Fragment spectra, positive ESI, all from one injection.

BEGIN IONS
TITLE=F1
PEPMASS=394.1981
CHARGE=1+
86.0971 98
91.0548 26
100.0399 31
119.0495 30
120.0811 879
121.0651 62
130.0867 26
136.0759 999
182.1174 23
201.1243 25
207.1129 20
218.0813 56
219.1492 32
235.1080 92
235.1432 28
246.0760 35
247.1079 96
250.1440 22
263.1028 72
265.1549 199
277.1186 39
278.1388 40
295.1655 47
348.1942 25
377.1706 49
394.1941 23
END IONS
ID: Ion C19H28N3O6+, likely [M+H]+ of C19H27N3O6; structure open. Confidence 0.96. It comes off at 3.7 min.
Peak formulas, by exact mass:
  394.1941 C19H28N3O6+ (precursor)
  377.1706 C19H25N2O6+ loss of NH3
  295.1655 C15H23N2O4+ loss of C4H5NO2
  278.1388 C15H20NO4+
  265.1549 C14H21N2O3+
  263.1028 C13H15N2O4+
  247.1079 C13H15N2O3+
  235.1080 C12H15N2O3+
  218.0813 C12H12NO3+
  136.0759 C8H10NO+
  121.0651 C8H9O+
  120.0811 C8H10N+
  86.0971 C5H12N+

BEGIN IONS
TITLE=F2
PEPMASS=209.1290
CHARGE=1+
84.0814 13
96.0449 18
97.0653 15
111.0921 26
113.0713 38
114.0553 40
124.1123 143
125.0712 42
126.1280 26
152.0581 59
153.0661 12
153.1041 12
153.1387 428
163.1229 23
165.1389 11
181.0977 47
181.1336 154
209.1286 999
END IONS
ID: Composition C11H17N2O2+; not identified further. Confidence 0.94. It comes off at 3.4 min.
Peak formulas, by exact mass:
  209.1286 C11H17N2O2+ (precursor)
  181.1336 C10H17N2O+ loss of CO
  181.0977 C9H13N2O2+ loss of C2H4
  163.1229 C10H15N2+ loss of CH2O2
  153.1387 C9H17N2+ loss of C2O2
  152.0581 C7H8N2O2+•
  126.1280 C8H16N+ loss of C3HNO2
  125.0712 C6H9N2O+ loss of C5H8O
  124.1123 C8H14N+ loss of C3H3NO2
  114.0553 C5H8NO2+ loss of C6H9N
  113.0713 C5H9N2O+ loss of C6H8O
  111.0921 C6H11N2+ loss of C5H6O2
  96.0449 C5H6NO+

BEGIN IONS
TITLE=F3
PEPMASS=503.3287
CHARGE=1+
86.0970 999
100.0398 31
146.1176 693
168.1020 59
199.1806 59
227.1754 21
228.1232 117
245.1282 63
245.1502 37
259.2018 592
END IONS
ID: Unassigned. It comes off at 3.5 min.

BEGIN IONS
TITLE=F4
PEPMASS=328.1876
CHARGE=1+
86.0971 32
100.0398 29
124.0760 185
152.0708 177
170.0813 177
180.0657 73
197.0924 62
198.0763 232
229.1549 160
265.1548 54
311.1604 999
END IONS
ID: Composition C15H26N3O5+; not identified further. Class: Carboxylic acids and derivatives. Confidence 0.99. It comes off at 3.4 min.
Peak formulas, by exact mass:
  311.1604 C15H23N2O5+ loss of NH3
  265.1548 C14H21N2O3+ loss of CH5NO2
  229.1549 C11H21N2O3+ loss of C4H5NO2
  198.0763 C9H12NO4+
  197.0924 C9H13N2O3+
  180.0657 C9H10NO3+
  170.0813 C8H12NO3+
  152.0708 C8H10NO2+
  124.0760 C7H10NO+

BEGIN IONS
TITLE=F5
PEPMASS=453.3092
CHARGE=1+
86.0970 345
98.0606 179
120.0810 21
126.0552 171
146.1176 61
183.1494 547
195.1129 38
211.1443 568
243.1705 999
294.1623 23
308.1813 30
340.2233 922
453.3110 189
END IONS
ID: Ion C23H41N4O5+, likely [M+H]+ of C23H40N4O5; structure open. Class: Polypeptides. Confidence 0.95. It comes off at 3.6 min.
Structure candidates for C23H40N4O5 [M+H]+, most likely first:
  CCC(C)C(N)C(=O)N1CCCC1C(=O)N1CCCC1C(=O)NC(CC(C)C)C(=O)OC (in silico): 0.06
  COC(=O)C(CC(C)C)NC(=O)C1CCCN1C(=O)C1CCCN1C(=O)C(N)CC(C)C (in silico): 0.04
  other: 0.90
Peak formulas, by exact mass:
  453.3110 C23H41N4O5+ (precursor)
  340.2233 C17H30N3O4+
  243.1705 C12H23N2O3+
  211.1443 C11H19N2O2+
  183.1494 C10H19N2O+
  146.1176 C7H16NO2+
  126.0552 C6H8NO2+
  98.0606 C5H8NO+
  86.0970 C5H12N+

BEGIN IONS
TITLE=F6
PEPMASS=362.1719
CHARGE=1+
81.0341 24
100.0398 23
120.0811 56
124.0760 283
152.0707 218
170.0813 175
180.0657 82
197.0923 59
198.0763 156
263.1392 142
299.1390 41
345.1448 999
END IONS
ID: Composition C18H24N3O5+; not identified further. Class: Carboxylic acids and derivatives. Confidence 0.99. It comes off at 3.7 min.
Peak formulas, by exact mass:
  345.1448 C18H21N2O5+ loss of NH3
  299.1390 C17H19N2O3+ loss of CH5NO2
  263.1392 C14H19N2O3+ loss of C4H5NO2
  198.0763 C9H12NO4+
  197.0923 C9H13N2O3+
  180.0657 C9H10NO3+
  170.0813 C8H12NO3+
  152.0707 C8H10NO2+
  124.0760 C7H10NO+
  120.0811 C8H10N+

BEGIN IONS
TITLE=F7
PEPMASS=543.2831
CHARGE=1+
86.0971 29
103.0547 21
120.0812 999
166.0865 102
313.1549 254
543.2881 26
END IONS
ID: Unknown. It comes off at 3.8 min.

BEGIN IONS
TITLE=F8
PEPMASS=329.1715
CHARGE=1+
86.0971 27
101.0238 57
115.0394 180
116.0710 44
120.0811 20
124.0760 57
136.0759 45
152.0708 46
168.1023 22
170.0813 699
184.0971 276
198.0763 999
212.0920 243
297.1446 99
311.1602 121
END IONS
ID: Ion C15H25N2O6+, likely [M+H]+ of C15H24N2O6; structure open. Class: Carboxylic acids and derivatives. Confidence 1.00. It comes off at 3.6 min.
Peak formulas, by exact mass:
  311.1602 C15H23N2O5+ loss of H2O
  297.1446 C14H21N2O5+ loss of CH4O
  212.0920 C10H14NO4+
  198.0763 C9H12NO4+
  184.0971 C9H14NO3+
  170.0813 C8H12NO3+
  152.0708 C8H10NO2+
  136.0759 C8H10NO+
  124.0760 C7H10NO+
  116.0710 C5H10NO2+
  115.0394 C5H7O3+
  101.0238 C4H5O3+

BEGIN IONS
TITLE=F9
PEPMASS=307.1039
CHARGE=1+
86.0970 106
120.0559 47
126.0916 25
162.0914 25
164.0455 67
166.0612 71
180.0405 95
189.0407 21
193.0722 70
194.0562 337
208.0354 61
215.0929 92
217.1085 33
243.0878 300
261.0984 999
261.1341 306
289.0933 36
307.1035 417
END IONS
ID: Ion C13H15N4O5+, likely [M+H]+ of C13H14N4O5; structure open. Confidence 0.98. It comes off at 3.6 min.
Peak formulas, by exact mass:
  307.1035 C13H15N4O5+ (precursor)
  261.0984 C12H13N4O3+ loss of CH2O2
  243.0878 C12H11N4O2+ loss of CH2O2 + H2O
  208.0354 C8H6N3O4+ loss of C5H9NO
  194.0562 C8H8N3O3+
  193.0722 C8H9N4O2+
  180.0405 C7H6N3O3+
  166.0612 C7H8N3O2+
  164.0455 C7H6N3O2+
  120.0559 C6H6N3+

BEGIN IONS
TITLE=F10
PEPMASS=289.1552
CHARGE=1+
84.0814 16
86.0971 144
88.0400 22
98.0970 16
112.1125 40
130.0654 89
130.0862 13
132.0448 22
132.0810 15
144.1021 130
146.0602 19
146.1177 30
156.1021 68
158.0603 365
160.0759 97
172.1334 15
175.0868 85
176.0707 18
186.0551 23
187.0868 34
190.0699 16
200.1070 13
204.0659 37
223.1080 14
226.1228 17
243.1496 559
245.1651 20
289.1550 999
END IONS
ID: Ion C16H21N2O3+, likely [M+H]+ of C16H20N2O3; structure open. Confidence 0.81. It comes off at 3.6 min.
Peak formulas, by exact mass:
  289.1550 C16H21N2O3+ (precursor)
  243.1496 C15H19N2O+ loss of CH2O2
  204.0659 C11H10NO3+ loss of C5H11N
  187.0868 C11H11N2O+
  186.0551 C11H8NO2+
  175.0868 C10H11N2O+
  160.0759 C10H10NO+
  158.0603 C10H8NO+
  156.1021 C8H14NO2+
  146.1177 C7H16NO2+
  144.1021 C7H14NO2+
  130.0654 C9H8N+
  112.1125 C7H14N+
  86.0971 C5H12N+

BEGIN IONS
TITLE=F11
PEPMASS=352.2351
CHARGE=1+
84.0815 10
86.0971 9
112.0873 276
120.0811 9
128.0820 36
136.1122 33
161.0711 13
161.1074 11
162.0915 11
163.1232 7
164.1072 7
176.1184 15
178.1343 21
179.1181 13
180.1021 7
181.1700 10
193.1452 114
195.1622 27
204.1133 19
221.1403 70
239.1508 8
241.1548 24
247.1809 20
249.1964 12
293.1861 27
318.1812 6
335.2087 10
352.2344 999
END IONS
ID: Composition C17H30N5O3+; not identified further. Class: Carboxylic acids and derivatives. Confidence 0.98. It comes off at 3.4 min.
Peak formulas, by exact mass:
  352.2344 C17H30N5O3+ (precursor)
  293.1861 C16H25N2O3+ loss of CH5N3
  249.1964 C15H25N2O+
  247.1809 C15H23N2O+
  241.1548 C12H21N2O3+
  204.1133 C11H14N3O+
  193.1452 C10H17N4+
  179.1181 C10H15N2O+
  178.1343 C10H16N3+
  176.1184 C10H14N3+
  162.0915 C10H12NO+
  161.0711 C9H9N2O+
  136.1122 C9H14N+
  128.0820 C5H10N3O+
  112.0873 C5H10N3+

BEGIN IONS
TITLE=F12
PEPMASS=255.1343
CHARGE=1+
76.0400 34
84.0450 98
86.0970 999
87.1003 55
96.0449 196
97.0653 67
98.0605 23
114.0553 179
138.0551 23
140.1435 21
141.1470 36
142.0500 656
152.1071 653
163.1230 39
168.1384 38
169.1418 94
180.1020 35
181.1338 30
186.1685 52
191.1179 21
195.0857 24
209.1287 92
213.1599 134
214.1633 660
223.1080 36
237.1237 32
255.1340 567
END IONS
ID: Composition C12H19N2O4+; not identified further. Class: Carboxylic acids and derivatives. Confidence 0.99. It comes off at 3.5 min.
Peak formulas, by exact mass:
  255.1340 C12H19N2O4+ (precursor)
  209.1287 C11H17N2O2+ loss of CH2O2
  152.1071 C9H14NO+
  142.0500 C6H8NO3+
  114.0553 C5H8NO2+
  97.0653 C6H9O+
  96.0449 C5H6NO+
  86.0970 C5H12N+
  84.0450 C4H6NO+

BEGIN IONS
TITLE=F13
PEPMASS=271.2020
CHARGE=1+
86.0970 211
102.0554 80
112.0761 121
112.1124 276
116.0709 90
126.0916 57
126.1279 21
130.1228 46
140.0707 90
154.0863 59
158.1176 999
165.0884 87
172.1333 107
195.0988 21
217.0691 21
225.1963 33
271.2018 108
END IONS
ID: Ion C14H27N2O3+, likely [M+H]+ of C14H26N2O3; structure open. Class: Carboxylic acids and derivatives. Confidence 0.94. It comes off at 3.4 min.
Structure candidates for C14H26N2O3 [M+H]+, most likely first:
  CC(C)CC(NC(C)C(=O)NC1CCCC1)C(=O)O: 0.45
  CC(C)CC(NC(C)C(=O)N1CCCCC1)C(=O)O: 0.19
  other: 0.36
Peak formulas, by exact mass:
  271.2018 C14H27N2O3+ (precursor)
  172.1333 C9H18NO2+ loss of C5H9NO
  158.1176 C8H16NO2+
  154.0863 C8H12NO2+
  140.0707 C7H10NO2+
  130.1228 C7H16NO+
  126.0916 C7H12NO+
  116.0709 C5H10NO2+
  112.1124 C7H14N+
  112.0761 C6H10NO+
  102.0554 C4H8NO2+
  86.0970 C5H12N+

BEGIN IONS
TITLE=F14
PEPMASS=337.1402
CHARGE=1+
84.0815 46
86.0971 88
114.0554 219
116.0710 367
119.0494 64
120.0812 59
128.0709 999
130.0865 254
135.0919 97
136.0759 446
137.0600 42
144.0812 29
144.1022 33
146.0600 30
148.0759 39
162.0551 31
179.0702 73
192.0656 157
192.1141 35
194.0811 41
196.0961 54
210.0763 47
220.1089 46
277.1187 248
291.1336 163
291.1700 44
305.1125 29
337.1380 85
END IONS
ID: Ion C16H21N2O6+, likely [M+H]+ of C16H20N2O6; structure open. Class: Carboxylic acids and derivatives. Confidence 0.96. It comes off at 3.7 min.
Peak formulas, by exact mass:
  337.1380 C16H21N2O6+ (precursor)
  291.1336 C15H19N2O4+ loss of CH2O2
  277.1187 C14H17N2O4+ loss of C2H4O2
  210.0763 C10H12NO4+
  194.0811 C10H12NO3+
  192.0656 C10H10NO3+
  179.0702 C10H11O3+
  137.0600 C8H9O2+
  136.0759 C8H10NO+
  135.0919 C8H11N2+
  130.0865 C6H12NO2+
  128.0709 C6H10NO2+
  120.0812 C8H10N+
  119.0494 C8H7O+
  116.0710 C5H10NO2+
  114.0554 C5H8NO2+
  86.0971 C5H12N+
  84.0815 C5H10N+

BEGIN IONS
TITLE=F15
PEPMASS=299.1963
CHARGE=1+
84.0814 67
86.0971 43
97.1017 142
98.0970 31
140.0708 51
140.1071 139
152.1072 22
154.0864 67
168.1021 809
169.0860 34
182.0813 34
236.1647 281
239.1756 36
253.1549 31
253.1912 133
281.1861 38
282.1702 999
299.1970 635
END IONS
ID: Ion C15H27N2O4+, likely [M+H]+ of C15H26N2O4; structure open. Class: Carboxylic acids and derivatives. Confidence 0.72. It comes off at 3.5 min.
Peak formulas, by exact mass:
  299.1970 C15H27N2O4+ (precursor)
  282.1702 C15H24NO4+ loss of NH3
  253.1912 C14H25N2O2+ loss of CH2O2
  236.1647 C14H22NO2+ loss of CH5NO2
  168.1021 C9H14NO2+
  154.0864 C8H12NO2+
  140.1071 C8H14NO+
  140.0708 C7H10NO2+
  97.1017 C7H13+
  86.0971 C5H12N+
  84.0814 C5H10N+

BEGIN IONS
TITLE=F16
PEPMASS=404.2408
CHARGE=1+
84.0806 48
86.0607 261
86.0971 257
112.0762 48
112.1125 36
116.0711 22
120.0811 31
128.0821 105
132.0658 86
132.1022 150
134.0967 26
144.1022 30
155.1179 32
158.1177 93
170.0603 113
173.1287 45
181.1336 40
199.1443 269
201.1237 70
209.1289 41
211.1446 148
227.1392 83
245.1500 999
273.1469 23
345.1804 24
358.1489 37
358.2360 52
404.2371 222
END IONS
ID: Ion C18H34N3O7+, likely [M+H]+ of C18H33N3O7; structure open. Confidence 0.94. It comes off at 3.4 min.
Peak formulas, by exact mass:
  404.2371 C18H34N3O7+ (precursor)
  358.2360 C17H32N3O5+ loss of CH2O2
  245.1500 C11H21N2O4+
  227.1392 C11H19N2O3+
  211.1446 C11H19N2O2+
  209.1289 C11H17N2O2+
  201.1237 C9H17N2O3+
  199.1443 C10H19N2O2+
  173.1287 C8H17N2O2+
  170.0603 C11H8NO+
  158.1177 C8H16NO2+
  132.1022 C6H14NO2+
  132.0658 C5H10NO3+
  128.0821 C5H10N3O+
  112.0762 C6H10NO+
  86.0971 C5H12N+
  86.0607 C4H8NO+
  84.0806 C5H10N+

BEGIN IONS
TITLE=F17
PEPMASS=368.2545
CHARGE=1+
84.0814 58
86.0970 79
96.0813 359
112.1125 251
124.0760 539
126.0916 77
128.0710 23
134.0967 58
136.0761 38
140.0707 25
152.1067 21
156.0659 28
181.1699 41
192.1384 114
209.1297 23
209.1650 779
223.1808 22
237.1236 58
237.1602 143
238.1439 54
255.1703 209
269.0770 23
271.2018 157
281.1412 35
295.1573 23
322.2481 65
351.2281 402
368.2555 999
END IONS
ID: Best ion formula, uncertain: C19H34N3O4+. Confidence 0.80. It comes off at 3.7 min.
Peak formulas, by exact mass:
  368.2555 C19H34N3O4+ (precursor)
  351.2281 C19H31N2O4+ loss of NH3
  322.2481 C18H32N3O2+ loss of CH2O2
  271.2018 C14H27N2O3+ loss of C5H7NO
  255.1703 C13H23N2O3+
  238.1439 C13H20NO3+
  237.1602 C13H21N2O2+
  237.1236 C12H17N2O3+
  209.1650 C12H21N2O+
  192.1384 C12H18NO+
  181.1699 C11H21N2+
  136.0761 C8H10NO+
  134.0967 C9H12N+
  126.0916 C7H12NO+
  124.0760 C7H10NO+
  112.1125 C7H14N+
  96.0813 C6H10N+
  86.0970 C5H12N+
  84.0814 C5H10N+

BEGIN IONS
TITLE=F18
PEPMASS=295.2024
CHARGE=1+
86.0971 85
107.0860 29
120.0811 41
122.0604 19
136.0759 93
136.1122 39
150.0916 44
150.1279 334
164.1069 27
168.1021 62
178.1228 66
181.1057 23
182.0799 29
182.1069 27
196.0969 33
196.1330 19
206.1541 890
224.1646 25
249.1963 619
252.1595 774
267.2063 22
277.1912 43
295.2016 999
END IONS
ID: Composition C16H27N2O3+; not identified further. Confidence 0.99. It comes off at 3.7 min.
Peak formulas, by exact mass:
  295.2016 C16H27N2O3+ (precursor)
  277.1912 C16H25N2O2+ loss of H2O
  252.1595 C14H22NO3+ loss of C2H5N
  249.1963 C15H25N2O+ loss of CH2O2
  206.1541 C13H20NO+ loss of C3H7NO2
  178.1228 C11H16NO+
  168.1021 C9H14NO2+
  150.1279 C10H16N+
  150.0916 C9H12NO+
  136.1122 C9H14N+
  136.0759 C8H10NO+
  120.0811 C8H10N+
  86.0971 C5H12N+

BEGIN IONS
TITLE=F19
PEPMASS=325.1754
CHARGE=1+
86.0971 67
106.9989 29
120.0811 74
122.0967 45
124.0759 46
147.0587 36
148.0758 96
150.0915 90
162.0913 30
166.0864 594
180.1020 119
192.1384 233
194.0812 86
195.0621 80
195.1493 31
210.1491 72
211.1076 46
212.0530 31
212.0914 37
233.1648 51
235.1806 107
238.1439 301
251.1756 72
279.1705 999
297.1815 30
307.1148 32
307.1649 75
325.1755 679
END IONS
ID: Ion C16H25N2O5+, likely [M+H]+ of C16H24N2O5; structure open. Class: Carboxylic acids and derivatives. Confidence 0.81. It comes off at 3.7 min.
Peak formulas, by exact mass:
  325.1755 C16H25N2O5+ (precursor)
  307.1649 C16H23N2O4+ loss of H2O
  279.1705 C15H23N2O3+ loss of CH2O2
  251.1756 C14H23N2O2+ loss of C2H2O3
  238.1439 C13H20NO3+ loss of C3H5NO2
  235.1806 C14H23N2O+ loss of C2H2O4
  233.1648 C14H21N2O+ loss of C2H4O4
  211.1076 C10H15N2O3+
  210.1491 C12H20NO2+
  194.0812 C10H12NO3+
  192.1384 C12H18NO+
  180.1020 C10H14NO2+
  166.0864 C9H12NO2+
  150.0915 C9H12NO+
  148.0758 C9H10NO+
  124.0759 C7H10NO+
  122.0967 C8H12N+
  120.0811 C8H10N+
  86.0971 C5H12N+

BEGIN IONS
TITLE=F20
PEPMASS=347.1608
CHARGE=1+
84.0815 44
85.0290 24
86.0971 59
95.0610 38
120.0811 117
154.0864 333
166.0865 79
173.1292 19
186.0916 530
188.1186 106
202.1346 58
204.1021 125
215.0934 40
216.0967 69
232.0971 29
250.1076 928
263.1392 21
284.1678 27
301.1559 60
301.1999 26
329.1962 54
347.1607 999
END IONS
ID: Ion C18H23N2O5+, likely [M+H]+ of C18H22N2O5; structure open. Class: Carboxylic acids and derivatives. Confidence 0.86. It comes off at 3.5 min.
Peak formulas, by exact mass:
  347.1607 C18H23N2O5+ (precursor)
  301.1559 C17H21N2O3+ loss of CH2O2
  250.1076 C13H16NO4+ loss of C5H7NO
  204.1021 C12H14NO2+
  186.0916 C12H12NO+
  166.0865 C9H12NO2+
  154.0864 C8H12NO2+
  120.0811 C8H10N+
  95.0610 C5H7N2+
  86.0971 C5H12N+
  84.0815 C5H10N+

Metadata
Species: Alteromonas
Instrument: Q Exactive
Sample: medium: iron-supplemented medium; extract: PPL SPE, acidified to pH 2; genotype: wild type
Title: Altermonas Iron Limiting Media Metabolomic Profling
